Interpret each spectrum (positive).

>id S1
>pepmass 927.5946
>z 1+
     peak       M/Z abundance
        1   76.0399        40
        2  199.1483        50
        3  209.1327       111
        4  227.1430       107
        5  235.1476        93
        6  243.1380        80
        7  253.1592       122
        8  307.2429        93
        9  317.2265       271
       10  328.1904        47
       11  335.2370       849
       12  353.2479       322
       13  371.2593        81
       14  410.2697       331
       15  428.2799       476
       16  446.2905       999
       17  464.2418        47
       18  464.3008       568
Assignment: Fragment formulas: 464.3008 C26H42NO6+, 446.2905 C26H40NO5+, 335.2370 C24H31O+. Composition C52H83N2O12+; not identified further. Likely class: Steroids and steroid derivatives. RT 300 s.

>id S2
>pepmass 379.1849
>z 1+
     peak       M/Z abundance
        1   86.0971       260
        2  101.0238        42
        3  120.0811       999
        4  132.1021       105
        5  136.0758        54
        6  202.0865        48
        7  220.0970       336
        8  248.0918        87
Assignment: Peaks explained: 220.0970 C12H14NO3+, 120.0811 C8H10N+. Likely formula C19H26N2O6 ([M+H]+, ion C19H27N2O6+). Likely class: Carboxylic acids and derivatives. RT 288 s.

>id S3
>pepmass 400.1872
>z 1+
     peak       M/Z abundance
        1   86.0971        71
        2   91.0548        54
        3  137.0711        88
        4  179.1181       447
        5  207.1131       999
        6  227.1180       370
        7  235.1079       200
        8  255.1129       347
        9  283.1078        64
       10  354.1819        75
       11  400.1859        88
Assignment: Assigned ions: 227.1180 C14H15N2O+, 207.1131 C11H15N2O2+, 179.1181 C10H15N2O+. Ion formula probably C21H26N3O5+. RT 279 s.

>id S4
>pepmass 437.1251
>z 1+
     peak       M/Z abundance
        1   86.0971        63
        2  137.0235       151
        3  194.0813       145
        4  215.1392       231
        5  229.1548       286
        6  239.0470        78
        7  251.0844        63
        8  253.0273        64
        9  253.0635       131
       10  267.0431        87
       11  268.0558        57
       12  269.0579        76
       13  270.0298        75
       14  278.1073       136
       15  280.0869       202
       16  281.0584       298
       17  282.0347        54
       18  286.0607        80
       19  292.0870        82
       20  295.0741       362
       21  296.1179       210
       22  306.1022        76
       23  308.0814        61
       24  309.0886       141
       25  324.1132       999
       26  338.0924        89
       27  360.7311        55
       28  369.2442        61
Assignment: Unknown. RT 285 s.

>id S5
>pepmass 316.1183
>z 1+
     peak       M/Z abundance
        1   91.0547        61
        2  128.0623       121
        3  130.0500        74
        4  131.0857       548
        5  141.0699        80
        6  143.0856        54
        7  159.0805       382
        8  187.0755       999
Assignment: Fragment formulas: 187.0755 C12H11O2+, 159.0805 C11H11O+, 141.0699 C11H9+, 131.0857 C10H11+. Composition C17H18NO5+; not identified further. RT 294 s.

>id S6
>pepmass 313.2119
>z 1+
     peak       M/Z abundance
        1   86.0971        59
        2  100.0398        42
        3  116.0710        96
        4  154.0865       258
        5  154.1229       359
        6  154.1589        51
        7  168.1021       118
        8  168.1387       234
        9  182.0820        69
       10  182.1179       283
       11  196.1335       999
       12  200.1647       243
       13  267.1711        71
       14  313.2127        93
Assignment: Assigned ions: 196.1335 C11H18NO2+, 154.1229 C9H16NO+. Likely formula C16H28N2O4 ([M+H]+, ion C16H29N2O4+). RT 286 s.

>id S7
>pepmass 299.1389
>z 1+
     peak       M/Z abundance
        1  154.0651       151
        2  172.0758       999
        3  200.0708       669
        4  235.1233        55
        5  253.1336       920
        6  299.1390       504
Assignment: Peaks explained: 253.1336 C16H17N2O+, 172.0758 C11H10NO+. Likely formula C17H18N2O3 ([M+H]+, ion C17H19N2O3+). Likely class: Carboxylic acids and derivatives. RT 300 s.
Ranked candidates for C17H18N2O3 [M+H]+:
  CC(C)C(NC(=O)c1cccc(-c2ccccc2)n1)C(=O)O (in silico) (0.13)
  none of these (0.87)

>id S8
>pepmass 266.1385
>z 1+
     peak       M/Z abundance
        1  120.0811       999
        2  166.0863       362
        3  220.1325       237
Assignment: Main product ions: 166.0863 C9H12NO2+, 120.0811 C8H10N+. Composition C14H20NO4+; not identified further. Likely class: Carboxylic acids and derivatives. RT 281 s.

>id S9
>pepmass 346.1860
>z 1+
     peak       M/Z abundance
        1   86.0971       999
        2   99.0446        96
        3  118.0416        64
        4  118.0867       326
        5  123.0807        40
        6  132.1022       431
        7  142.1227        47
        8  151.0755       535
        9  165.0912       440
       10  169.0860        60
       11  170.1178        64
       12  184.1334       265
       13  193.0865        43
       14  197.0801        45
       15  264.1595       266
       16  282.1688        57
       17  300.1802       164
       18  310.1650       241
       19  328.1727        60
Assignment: Main product ions: 165.0912 C10H13O2+, 151.0755 C9H11O2+, 132.1022 C6H14NO2+, 86.0971 C5H12N+. Likely formula C16H27NO7 ([M+H]+, ion C16H28NO7+). Likely class: Carboxylic acids and derivatives. RT 280 s.

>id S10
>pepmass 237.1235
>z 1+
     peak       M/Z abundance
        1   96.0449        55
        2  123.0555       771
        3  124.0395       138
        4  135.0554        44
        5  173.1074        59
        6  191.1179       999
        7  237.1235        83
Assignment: Fragment formulas: 191.1179 C11H15N2O+, 123.0555 C6H7N2O+. Composition C12H17N2O3+; not identified further. Likely class: Carboxylic acids and derivatives. RT 292 s.

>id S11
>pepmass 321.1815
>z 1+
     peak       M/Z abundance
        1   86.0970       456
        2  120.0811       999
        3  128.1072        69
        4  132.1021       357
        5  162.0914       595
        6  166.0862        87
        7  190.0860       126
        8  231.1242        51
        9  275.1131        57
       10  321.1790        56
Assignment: Peaks explained: 162.0914 C10H12NO+, 132.1021 C6H14NO2+, 120.0811 C8H10N+, 86.0970 C5H12N+. Likely formula C17H24N2O4 ([M+H]+, ion C17H25N2O4+). Likely class: Carboxylic acids and derivatives. RT 277 s.
Ranked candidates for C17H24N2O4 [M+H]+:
  CC(=O)NC(Cc1ccccc1)C(=O)NC(CC(C)C)C(=O)O (0.45)
  CC(=O)NC(CC(C)C)C(=O)NC(Cc1ccccc1)C(=O)O (0.09)
  none of these (0.46)

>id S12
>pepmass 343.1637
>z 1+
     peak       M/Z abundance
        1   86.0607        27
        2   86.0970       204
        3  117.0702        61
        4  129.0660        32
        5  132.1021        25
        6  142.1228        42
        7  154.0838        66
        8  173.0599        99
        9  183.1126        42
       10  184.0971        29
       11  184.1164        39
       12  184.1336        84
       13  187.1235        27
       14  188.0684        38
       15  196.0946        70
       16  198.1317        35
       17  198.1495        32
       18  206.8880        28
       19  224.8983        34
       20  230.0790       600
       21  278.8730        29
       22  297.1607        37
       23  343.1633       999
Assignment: Fragments: 230.0790 C11H13NNaO3+, 86.0970 C5H12N+. Likely formula C17H24N2O4 ([M+Na]+, ion C17H24N2NaO4+). RT 277 s.

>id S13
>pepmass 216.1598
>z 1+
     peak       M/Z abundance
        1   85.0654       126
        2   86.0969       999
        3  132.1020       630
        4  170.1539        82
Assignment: Main product ions: 170.1539 C10H20NO+, 132.1020 C6H14NO2+, 86.0969 C5H12N+, 85.0654 C5H9O+. Likely formula C11H21NO3 ([M+H]+, ion C11H22NO3+). Likely class: Carboxylic acids and derivatives. RT 278 s.
Ranked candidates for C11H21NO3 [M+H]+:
  4-methyl-2-(3-methylbutanoylamino)pentanoic acid, CC(C)CC(=O)NC(CC(C)C)C(=O)O (in silico) (0.05)
  4-methyl-2-(2-methylbutanoylamino)pentanoic acid, CCC(C)C(=O)NC(CC(C)C)C(=O)O (0.05)
  none of these (0.90)

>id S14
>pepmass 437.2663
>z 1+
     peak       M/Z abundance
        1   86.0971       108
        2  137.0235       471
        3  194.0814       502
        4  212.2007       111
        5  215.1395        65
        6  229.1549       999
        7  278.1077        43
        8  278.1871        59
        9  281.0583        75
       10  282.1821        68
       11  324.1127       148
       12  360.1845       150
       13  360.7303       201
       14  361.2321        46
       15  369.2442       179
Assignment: Unknown. RT 282 s.

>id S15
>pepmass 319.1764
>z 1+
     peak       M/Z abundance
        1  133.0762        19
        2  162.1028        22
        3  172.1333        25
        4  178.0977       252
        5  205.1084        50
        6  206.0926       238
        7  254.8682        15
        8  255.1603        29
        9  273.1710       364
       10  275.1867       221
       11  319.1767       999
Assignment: Fragments: 273.1710 C15H21N4O+, 178.0977 C9H12N3O+. Likely formula C16H22N4O3 ([M+H]+, ion C16H23N4O3+). Likely class: Carboxylic acids and derivatives. RT 295 s.

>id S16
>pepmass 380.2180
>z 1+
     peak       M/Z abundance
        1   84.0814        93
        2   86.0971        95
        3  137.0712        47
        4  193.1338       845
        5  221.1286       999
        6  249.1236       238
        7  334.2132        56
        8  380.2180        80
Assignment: Main product ions: 249.1236 C13H17N2O3+, 221.1286 C12H17N2O2+, 193.1338 C11H17N2O+. Composition C19H30N3O5+; not identified further. Likely class: Carboxylic acids and derivatives. RT 299 s.

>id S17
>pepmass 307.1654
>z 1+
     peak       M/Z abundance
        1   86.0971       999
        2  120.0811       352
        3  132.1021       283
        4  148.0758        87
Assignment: Fragments: 132.1021 C6H14NO2+, 120.0811 C8H10N+, 86.0971 C5H12N+. Composition C16H23N2O4+; not identified further. RT 292 s.

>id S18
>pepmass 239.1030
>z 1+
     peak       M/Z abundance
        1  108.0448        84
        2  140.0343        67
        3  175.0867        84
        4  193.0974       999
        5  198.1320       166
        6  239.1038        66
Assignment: Fragments: 193.0974 C10H13N2O2+, 175.0867 C10H11N2O+, 108.0448 C6H6NO+. Likely formula C11H14N2O4 ([M+H]+, ion C11H15N2O4+). Likely class: Carboxylic acids and derivatives. RT 297 s.
Ranked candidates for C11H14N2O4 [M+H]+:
  CC(C)C(NC(=O)c1cccc(=O)[nH]1)C(=O)O (0.08)
  CC(C)C(NC(=O)c1ccc[nH]c1=O)C(=O)O (0.05)
  none of these (0.87)

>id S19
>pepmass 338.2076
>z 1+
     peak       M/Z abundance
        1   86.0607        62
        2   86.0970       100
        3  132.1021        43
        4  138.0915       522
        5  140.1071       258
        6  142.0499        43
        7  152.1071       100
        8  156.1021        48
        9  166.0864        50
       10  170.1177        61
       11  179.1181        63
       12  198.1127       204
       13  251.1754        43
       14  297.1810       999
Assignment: Composition C17H28N3O4+; not identified further. Another ion of the same compound would help confirm this. RT 289 s.

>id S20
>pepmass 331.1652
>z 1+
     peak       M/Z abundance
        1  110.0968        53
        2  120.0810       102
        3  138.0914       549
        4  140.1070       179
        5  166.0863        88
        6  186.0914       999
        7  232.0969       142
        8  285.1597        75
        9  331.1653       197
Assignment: Peaks explained: 232.0969 C13H14NO3+, 186.0914 C12H12NO+, 140.1070 C8H14NO+, 138.0914 C8H12NO+. Composition C18H23N2O4+; not identified further. Likely class: Carboxylic acids and derivatives. RT 298 s.

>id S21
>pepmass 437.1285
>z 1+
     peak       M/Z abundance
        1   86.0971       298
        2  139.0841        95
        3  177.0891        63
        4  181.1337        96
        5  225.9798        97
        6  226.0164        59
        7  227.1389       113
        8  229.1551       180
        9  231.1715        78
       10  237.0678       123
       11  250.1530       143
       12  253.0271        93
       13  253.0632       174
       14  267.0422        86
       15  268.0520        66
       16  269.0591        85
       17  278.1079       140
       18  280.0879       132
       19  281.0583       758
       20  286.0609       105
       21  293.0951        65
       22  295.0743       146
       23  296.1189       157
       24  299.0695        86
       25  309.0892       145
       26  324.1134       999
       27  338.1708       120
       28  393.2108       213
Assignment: Not annotated. RT 297 s.

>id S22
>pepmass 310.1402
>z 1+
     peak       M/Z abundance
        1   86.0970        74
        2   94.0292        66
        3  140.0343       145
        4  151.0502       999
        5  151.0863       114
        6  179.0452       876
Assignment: Assigned ions: 179.0452 C8H7N2O3+, 151.0863 C8H11N2O+, 151.0502 C7H7N2O2+, 140.0343 C6H6NO3+. Likely formula C14H19N3O5 ([M+H]+, ion C14H20N3O5+). RT 278 s.
Ranked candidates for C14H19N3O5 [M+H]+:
  CC(C)CC(NC(=O)CNC(=O)c1ncccc1O)C(=O)O (in silico) (0.17)
  CC(C)CC(NC(=O)CNC(=O)c1cccc(=O)[nH]1)C(=O)O (in silico) (0.03)
  none of these (0.80)

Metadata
Source: Alteromonas
Acquired on: Q Exactive
Method: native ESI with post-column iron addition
Genotype: wild type
Medium: iron-supplemented medium
Extract: PPL SPE, not acidified
Title: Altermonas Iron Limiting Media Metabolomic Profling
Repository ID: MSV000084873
